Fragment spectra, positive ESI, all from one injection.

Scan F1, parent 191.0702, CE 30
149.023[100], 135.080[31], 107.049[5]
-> Composition C11H11O3+; not identified further. Retention 245 s.
Ranked candidates for C11H12O4 [M+H-H2O]+: 2-propoxycarbonylbenzoic acid, CCCOC(=O)c1ccccc1C(=O)O: 0.12; something else: 0.88
Assigned peaks: 149.023: C8H5O3+ loss of C3H6; 135.080: C9H11O+ loss of C2O2; 107.049: C7H7O+ loss of C4H4O2

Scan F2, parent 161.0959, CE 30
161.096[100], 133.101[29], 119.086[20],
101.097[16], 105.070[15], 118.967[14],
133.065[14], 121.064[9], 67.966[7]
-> Composition C11H13O+; not identified further. Retention 246 s.
Assigned peaks: 161.096: C11H13O+ (precursor); 133.101: C10H13+ loss of CO; 133.065: C9H9O+ loss of C2H4; 121.064: C8H9O+ loss of C3H4; 119.086: C9H11+ loss of C2H2O; 105.070: C8H9+ loss of C3H4O

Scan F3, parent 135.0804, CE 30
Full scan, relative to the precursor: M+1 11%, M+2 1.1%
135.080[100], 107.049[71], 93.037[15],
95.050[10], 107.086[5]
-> Composition C9H11O+; not identified further. Likely class: Phenol ethers. Retention 247 s.
Assigned peaks: 135.080: C9H11O+ (precursor); 107.086: C8H11+ loss of CO; 107.049: C7H7O+ loss of C2H4; 95.050: C6H7O+ loss of C3H4

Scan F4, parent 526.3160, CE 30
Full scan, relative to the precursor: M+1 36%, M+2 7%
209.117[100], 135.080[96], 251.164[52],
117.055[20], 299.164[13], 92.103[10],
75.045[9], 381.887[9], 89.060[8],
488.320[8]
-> Ion C31H44NO6+, likely [M+NH4]+ of C31H40O6; structure open. Likely class: Benzene and substituted derivatives. Retention 249 s.
Ranked candidates for C31H40O6 [M+NH4]+: CC(C)OCC(O)COc1ccc(C(C)(C)c2ccc(OCC(O)COCc3ccccc3)cc2)cc1 (in silico): 0.21; something else: 0.79
Assigned peaks: 251.164: C15H23O3+; 209.117: C12H17O3+; 135.080: C9H11O+; 117.055: C5H9O3+; 75.045: C3H7O2+

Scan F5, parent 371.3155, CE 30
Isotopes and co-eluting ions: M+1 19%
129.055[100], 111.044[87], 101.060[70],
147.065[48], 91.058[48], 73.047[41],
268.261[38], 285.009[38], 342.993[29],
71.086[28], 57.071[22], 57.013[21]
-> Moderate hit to Di(2-ethylhexyl) adipate, CCCCC(CC)COC(=O)CCCCC(=O)OCC(CC)CCCC; C22H42O4 as [M+H]+. The formula is firmer than the structure. Belongs to Lipids and lipid-like molecules / Fatty Acyls. Retention 249 s.
Assigned peaks: 147.065: C6H11O4+; 129.055: C6H9O3+; 111.044: C6H7O2+; 101.060: C5H9O2+; 71.086: C5H11+; 57.071: C4H9+

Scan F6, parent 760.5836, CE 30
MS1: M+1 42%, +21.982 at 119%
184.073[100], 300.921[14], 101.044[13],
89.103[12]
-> Ion C42H83NO8P+, likely [M+H]+ of C42H82NO8P; structure open. Retention 249 s.
Assigned peaks: 184.073: C5H15NO4P+

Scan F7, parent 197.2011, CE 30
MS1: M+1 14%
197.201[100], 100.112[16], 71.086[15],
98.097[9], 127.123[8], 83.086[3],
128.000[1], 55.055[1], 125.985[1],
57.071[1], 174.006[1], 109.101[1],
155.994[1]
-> Composition C12H25N2+; not identified further. Retention 250 s.
Assigned peaks: 197.201: C12H25N2+ (precursor); 127.123: C7H15N2+ loss of C5H10; 109.101: C8H13+ loss of C4H12N2; 100.112: C6H14N+ loss of C6H11N; 98.097: C6H12N+ loss of C6H13N; 83.086: C6H11+ loss of C6H14N2; 71.086: C5H11+ loss of C7H14N2; 57.071: C4H9+ loss of C8H16N2; 55.055: C4H7+ loss of C8H18N2

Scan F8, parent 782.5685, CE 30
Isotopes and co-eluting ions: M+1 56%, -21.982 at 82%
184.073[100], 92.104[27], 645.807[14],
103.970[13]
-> Composition C42H82NNaO8P+; not identified further. Likely class: Glycerophospholipids. Another ion of the same compound would help confirm this. Retention 250 s.

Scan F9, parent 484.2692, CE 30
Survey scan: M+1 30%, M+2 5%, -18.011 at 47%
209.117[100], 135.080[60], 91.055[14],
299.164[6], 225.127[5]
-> Ion C28H38NO6+, likely [M+NH4]+ of C28H34O6; structure open. Likely class: Benzene and substituted derivatives. Retention 252 s.
Ranked candidates for C28H34O6 [M+NH4]+: CC(C)(c1ccc(OCC(O)CO)cc1)c1ccc(OCC(O)COCc2ccccc2)cc1 (in silico): 0.22; something else: 0.78
Assigned peaks: 299.164: C19H23O3+ loss of C9H15NO3; 209.117: C12H17O3+; 135.080: C9H11O+; 91.055: C7H7+

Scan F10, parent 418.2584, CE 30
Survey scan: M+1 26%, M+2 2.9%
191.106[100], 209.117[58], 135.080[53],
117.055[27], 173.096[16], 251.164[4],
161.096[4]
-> Ion C24H36NO5+, likely [M+NH4]+ of C24H32O5; structure open. Likely class: Benzene and substituted derivatives. Retention 252 s.
Ranked candidates for C24H32O5 [M+NH4]+: CCCOCC(O)COc1ccc(C(C)(C)c2ccc(OCC3CO3)cc2)cc1: 0.27; CC(C)OCC(O)COc1ccc(C(C)(C)c2ccc(OCC3CO3)cc2)cc1 (in silico): 0.16; something else: 0.57
Assigned peaks: 209.117: C12H17O3+; 191.106: C12H15O2+; 173.096: C12H13O+; 161.096: C11H13O+; 135.080: C9H11O+; 117.055: C5H9O3+

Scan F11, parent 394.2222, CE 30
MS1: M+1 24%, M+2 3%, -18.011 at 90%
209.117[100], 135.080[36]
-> C21H28O6, seen as [M+NH4]+; assigned to Bisphenol A bis(2,3-dihydroxypropyl) ether, CC(C)(c1ccc(OCC(O)CO)cc1)c1ccc(OCC(O)CO)cc1. Likely class: Benzene and substituted derivatives. Retention 254 s.
Ranked candidates for C21H28O6 [M+NH4]+: Bisphenol A bis(2,3-dihydroxypropyl) ether, CC(C)(c1ccc(OCC(O)CO)cc1)c1ccc(OCC(O)CO)cc1: 0.93; something else: 0.07
Assigned peaks: 209.117: C12H17O3+ (*C(C)(C)c1ccc(OCC(O)CO)cc1); 135.080: C9H11O+

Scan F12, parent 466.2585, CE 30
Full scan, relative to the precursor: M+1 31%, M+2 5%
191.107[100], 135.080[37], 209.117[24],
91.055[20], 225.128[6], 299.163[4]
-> Ion C28H36NO5+, likely [M+NH4]+ of C28H32O5; structure open. Likely class: Benzene and substituted derivatives. Retention 254 s.
Ranked candidates for C28H32O5 [M+NH4]+: CC(C)(c1ccc(OCC(O)COCc2ccccc2)cc1)c1ccc(OCC2CO2)cc1 (in silico): 0.19; something else: 0.81
Assigned peaks: 225.128: C16H17O+; 209.117: C12H17O3+; 191.107: C12H15O2+; 135.080: C9H11O+; 91.055: C7H7+

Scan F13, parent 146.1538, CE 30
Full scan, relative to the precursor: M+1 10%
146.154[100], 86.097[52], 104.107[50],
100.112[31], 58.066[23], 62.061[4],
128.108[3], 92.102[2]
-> Ion C8H20NO+, likely [M+H]+ of C8H19NO; structure open. Likely class: Organonitrogen compounds. Retention 254 s.
Ranked candidates for C8H19NO [M+H]+: N-ethyl-N-propylpropan-1-amine oxide, CCC[N+]([O-])(CC)CCC: 0.31; CCCC[N+](C)([O-])CCC (in silico): 0.06; something else: 0.63
Assigned peaks: 146.154: C8H20NO+ (precursor); 104.107: C5H14NO+ loss of C3H6; 100.112: C6H14N+ loss of C2H6O; 86.097: C5H12N+ loss of C3H8O; 62.061: C2H8NO+ loss of C6H12; 58.066: C3H8N+ loss of C5H12O

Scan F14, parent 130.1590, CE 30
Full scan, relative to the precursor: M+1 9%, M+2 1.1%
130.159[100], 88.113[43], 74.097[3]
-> Composition C8H20N+; not identified further. Retention 254 s.
Assigned peaks: 130.159: C8H20N+ (precursor); 88.113: C5H14N+ loss of C3H6; 74.097: C4H12N+ loss of C4H8

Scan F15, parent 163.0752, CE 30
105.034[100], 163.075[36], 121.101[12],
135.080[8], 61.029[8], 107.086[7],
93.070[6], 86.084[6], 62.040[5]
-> Composition C10H11O2+; not identified further. Retention 256 s.
Ranked candidates for C10H10O2 [M+H]+: Allyl benzoate, C=CCOC(=O)c1ccccc1: 0.38; Benzoylacetone, CC(=O)CC(=O)c1ccccc1: 0.10; cyclopropyl benzoate, O=C(OC1CC1)c1ccccc1: 0.06; something else: 0.46
Assigned peaks: 163.075: C10H11O2+ (precursor); 135.080: C9H11O+ loss of CO; 107.086: C8H11+ loss of C2O2; 105.034: C7H5O+ loss of C3H6O; 93.070: C7H9+ loss of C3H2O2; 61.029: C2H5O2+ loss of C8H6

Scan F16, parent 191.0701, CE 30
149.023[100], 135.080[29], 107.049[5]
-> Composition C11H11O3+; not identified further. Retention 257 s.
Ranked candidates for C11H12O4 [M+H-H2O]+: 2-propoxycarbonylbenzoic acid, CCCOC(=O)c1ccccc1C(=O)O: 0.34; something else: 0.66
Assigned peaks: 149.023: C8H5O3+ loss of C3H6; 135.080: C9H11O+ loss of C2O2; 107.049: C7H7O+ loss of C4H4O2

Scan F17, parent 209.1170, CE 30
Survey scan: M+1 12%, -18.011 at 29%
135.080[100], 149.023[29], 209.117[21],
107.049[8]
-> Composition C12H17O3+; not identified further. May be an in-source fragment. Retention 258 s.
Assigned peaks: 209.117: C12H17O3+ (precursor); 135.080: C9H11O+ loss of C3H6O2; 107.049: C7H7O+ loss of C5H10O2

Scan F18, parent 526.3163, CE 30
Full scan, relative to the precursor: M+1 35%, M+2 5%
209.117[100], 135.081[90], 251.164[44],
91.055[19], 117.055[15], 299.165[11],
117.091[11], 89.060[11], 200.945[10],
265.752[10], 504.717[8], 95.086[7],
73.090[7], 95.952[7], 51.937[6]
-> Ion C31H44NO6+, likely [M+NH4]+ of C31H40O6; structure open. Retention 258 s.
Ranked candidates for C31H40O6 [M+NH4]+: CC(C)OCC(O)COc1ccc(C(C)(C)c2ccc(OCC(O)COCc3ccccc3)cc2)cc1 (in silico): 0.21; something else: 0.79
Assigned peaks: 299.165: C19H23O3+; 209.117: C12H17O3+; 135.081: C9H11O+; 117.091: C6H13O2+; 117.055: C5H9O3+; 95.086: C7H11+; 91.055: C7H7+

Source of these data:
Organism: Homo sapiens
Mass spectrometer: Thermo Q Exactive Orbitrap
Method: lipidomics, positive mode
Material: cultured CD34+-derived reticulocytes
Extract: MeOH:MeCN:H2O (5:3:2)
Study: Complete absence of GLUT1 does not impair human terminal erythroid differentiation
